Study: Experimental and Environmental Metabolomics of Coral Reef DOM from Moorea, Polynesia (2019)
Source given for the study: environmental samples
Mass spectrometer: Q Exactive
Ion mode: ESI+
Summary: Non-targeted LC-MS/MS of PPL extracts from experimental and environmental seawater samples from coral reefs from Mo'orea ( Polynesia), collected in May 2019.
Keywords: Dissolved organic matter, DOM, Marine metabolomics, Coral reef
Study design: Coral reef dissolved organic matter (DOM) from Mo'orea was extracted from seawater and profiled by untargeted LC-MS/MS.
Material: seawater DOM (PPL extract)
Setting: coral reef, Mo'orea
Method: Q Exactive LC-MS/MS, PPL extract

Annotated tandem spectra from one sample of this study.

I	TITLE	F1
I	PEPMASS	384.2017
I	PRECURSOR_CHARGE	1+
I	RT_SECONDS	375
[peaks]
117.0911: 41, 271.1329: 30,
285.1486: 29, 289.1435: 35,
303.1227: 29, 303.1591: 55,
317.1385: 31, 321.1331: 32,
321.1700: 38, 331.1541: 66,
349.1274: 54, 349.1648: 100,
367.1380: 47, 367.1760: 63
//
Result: Ion C19H30NO7+, likely [M+NH4]+ of C19H26O7; structure open. Estimated probability 0.98.
Annotated peaks: m/z 367.1760 C19H27O7+ (loss of NH3) | m/z 349.1648 C19H25O6+ (loss of H2O + NH3) | m/z 331.1541 C19H23O5+ (loss of 2 H2O + NH3) | m/z 321.1700 C18H25O5+ (loss of CH5NO2) | m/z 321.1331 C17H21O6+ (loss of C2H9NO) | m/z 317.1385 C18H21O5+ (loss of CH9NO2) | m/z 303.1591 C18H23O4+ (loss of CH7NO3) | m/z 303.1227 C17H19O5+ (loss of C2H11NO2) | m/z 289.1435 C17H21O4+ (loss of C2H9NO3) | m/z 285.1486 C18H21O3+ (loss of CH9NO4) | m/z 271.1329 C17H19O3+ | m/z 117.0911 C6H13O2+

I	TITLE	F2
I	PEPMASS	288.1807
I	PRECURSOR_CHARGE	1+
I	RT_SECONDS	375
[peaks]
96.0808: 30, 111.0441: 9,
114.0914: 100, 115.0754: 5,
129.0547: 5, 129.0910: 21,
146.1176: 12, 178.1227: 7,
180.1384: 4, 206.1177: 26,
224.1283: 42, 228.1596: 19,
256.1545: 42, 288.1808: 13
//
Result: Ion formula C14H26NO5+; adduct and structure open. Likely class: Fatty Acyls. Estimated probability 1.00.
Annotated peaks: m/z 288.1808 precursor | m/z 256.1545 C13H22NO4+ (loss of CH4O) | m/z 228.1596 C12H22NO3+ (loss of C2H4O2) | m/z 224.1283 C12H18NO3+ (loss of C2H8O2) | m/z 206.1177 C12H16NO2+ (loss of C2H10O3) | m/z 180.1384 C11H18NO+ | m/z 178.1227 C11H16NO+ | m/z 146.1176 C7H16NO2+ | m/z 129.0910 C7H13O2+ | m/z 129.0547 C6H9O3+ | m/z 115.0754 C6H11O2+ | m/z 114.0914 C6H12NO+ | m/z 111.0441 C6H7O2+ | m/z 96.0808 C6H10N+

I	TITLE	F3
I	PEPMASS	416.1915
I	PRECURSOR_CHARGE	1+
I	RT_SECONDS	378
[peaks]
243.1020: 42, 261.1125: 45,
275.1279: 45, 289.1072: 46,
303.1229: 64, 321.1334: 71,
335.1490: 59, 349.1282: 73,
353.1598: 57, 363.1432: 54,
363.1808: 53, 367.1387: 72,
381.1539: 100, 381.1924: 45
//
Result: Ion C19H30NO9+, likely [M+NH4]+ of C19H26O9; structure open. Estimated probability 0.94.
Annotated peaks: m/z 381.1539 C19H25O8+ (loss of H2O + NH3) | m/z 367.1387 C18H23O8+ (loss of CH7NO) | m/z 363.1432 C19H23O7+ (loss of 2 H2O + NH3) | m/z 353.1598 C18H25O7+ (loss of CH5NO2) | m/z 349.1282 C18H21O7+ (loss of CH9NO2) | m/z 335.1490 C18H23O6+ (loss of CH7NO3) | m/z 321.1334 C17H21O6+ (loss of C2H9NO3) | m/z 303.1229 C17H19O5+ | m/z 289.1072 C16H17O5+ | m/z 275.1279 C16H19O4+

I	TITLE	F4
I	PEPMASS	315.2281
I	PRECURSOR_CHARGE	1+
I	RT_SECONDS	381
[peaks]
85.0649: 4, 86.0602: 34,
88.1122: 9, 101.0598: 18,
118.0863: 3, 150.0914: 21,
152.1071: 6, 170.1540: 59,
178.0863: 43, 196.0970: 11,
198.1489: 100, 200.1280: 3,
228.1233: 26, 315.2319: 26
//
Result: Ion C16H31N2O4+, likely [M+H]+ of C16H30N2O4; structure open. Likely class: Carboxylic acids and derivatives. Estimated probability 0.99.
Annotated peaks: m/z 228.1233 C11H18NO4+ (loss of C5H13N) | m/z 198.1489 C11H20NO2+ | m/z 170.1540 C10H20NO+ | m/z 152.1071 C9H14NO+ | m/z 150.0914 C9H12NO+ | m/z 101.0598 C5H9O2+ | m/z 88.1122 C5H14N+ | m/z 86.0602 C4H8NO+

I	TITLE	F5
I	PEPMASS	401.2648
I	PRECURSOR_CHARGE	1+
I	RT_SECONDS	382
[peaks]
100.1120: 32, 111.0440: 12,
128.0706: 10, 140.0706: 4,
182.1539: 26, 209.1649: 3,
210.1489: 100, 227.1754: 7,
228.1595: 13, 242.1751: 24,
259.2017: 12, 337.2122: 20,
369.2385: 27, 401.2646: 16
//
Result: Ion C20H37N2O6+, likely [M+H]+ of C20H36N2O6; structure open. Likely class: Fatty Acyls. Estimated probability 1.00.
Ranked candidates for C20H36N2O6 [M+H]+: 0.24 COC(=O)CCCCC(=O)NCCCCCCNC(=O)CCCCC(=O)OC | 0.03 O=C(O)CCCCCC(=O)NCCCCCCNC(=O)CCCCCC(=O)O | 0.73 something else
Annotated peaks: m/z 401.2646 precursor | m/z 369.2385 C19H33N2O5+ (loss of CH4O) | m/z 337.2122 C18H29N2O4+ (loss of C2H8O2) | m/z 259.2017 C13H27N2O3+ | m/z 242.1751 C13H24NO3+ | m/z 228.1595 C12H22NO3+ | m/z 227.1754 C12H23N2O2+ | m/z 210.1489 C12H20NO2+ | m/z 182.1539 C11H20NO+ | m/z 140.0706 C7H10NO2+ | m/z 128.0706 C6H10NO2+ | m/z 111.0440 C6H7O2+ | m/z 100.1120 C6H14N+

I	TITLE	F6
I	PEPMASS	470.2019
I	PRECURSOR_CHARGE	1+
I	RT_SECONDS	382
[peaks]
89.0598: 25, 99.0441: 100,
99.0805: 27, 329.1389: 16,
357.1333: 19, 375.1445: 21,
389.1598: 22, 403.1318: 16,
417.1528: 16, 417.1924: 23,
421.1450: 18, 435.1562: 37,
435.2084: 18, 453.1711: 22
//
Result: Ion C22H32NO10+, likely [M+NH4]+ of C22H28O10; structure open. Estimated probability 0.91.
Annotated peaks: m/z 389.1598 C21H25O7+ (loss of CH7NO3) | m/z 375.1445 C20H23O7+ (loss of C2H9NO3) | m/z 357.1333 C20H21O6+ | m/z 329.1389 C19H21O5+ | m/z 99.0805 C6H11O+ | m/z 99.0441 C5H7O2+ | m/z 89.0598 C4H9O2+

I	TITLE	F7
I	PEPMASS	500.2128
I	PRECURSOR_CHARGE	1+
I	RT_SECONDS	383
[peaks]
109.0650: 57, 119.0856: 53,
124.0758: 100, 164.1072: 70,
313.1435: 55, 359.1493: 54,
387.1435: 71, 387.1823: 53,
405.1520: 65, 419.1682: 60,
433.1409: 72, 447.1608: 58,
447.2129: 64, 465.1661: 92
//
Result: Ion formula C23H34NO11+; adduct and structure open. Estimated probability 0.96.
Annotated peaks: m/z 387.1435 C21H23O7+ | m/z 359.1493 C20H23O6+ | m/z 164.1072 C10H14NO+ | m/z 119.0856 C9H11+ | m/z 109.0650 C7H9O+

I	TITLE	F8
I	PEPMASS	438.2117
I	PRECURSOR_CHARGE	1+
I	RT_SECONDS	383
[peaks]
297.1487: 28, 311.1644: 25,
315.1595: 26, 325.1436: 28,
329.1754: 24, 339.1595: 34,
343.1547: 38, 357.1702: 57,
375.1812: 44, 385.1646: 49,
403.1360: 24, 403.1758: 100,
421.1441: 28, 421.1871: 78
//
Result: Ion C22H32NO8+, likely [M+NH4]+ of C22H28O8; structure open. Estimated probability 0.97.
Annotated peaks: m/z 421.1871 C22H29O8+ (loss of NH3) | m/z 403.1758 C22H27O7+ (loss of H2O + NH3) | m/z 385.1646 C22H25O6+ (loss of 2 H2O + NH3) | m/z 375.1812 C21H27O6+ (loss of CH5NO2) | m/z 357.1702 C21H25O5+ (loss of CH7NO3) | m/z 343.1547 C20H23O5+ (loss of C2H9NO3) | m/z 339.1595 C21H23O4+ (loss of CH9NO4) | m/z 329.1754 C20H25O4+ | m/z 325.1436 C20H21O4+ | m/z 315.1595 C19H23O4+ | m/z 311.1644 C20H23O3+ | m/z 297.1487 C19H21O3+
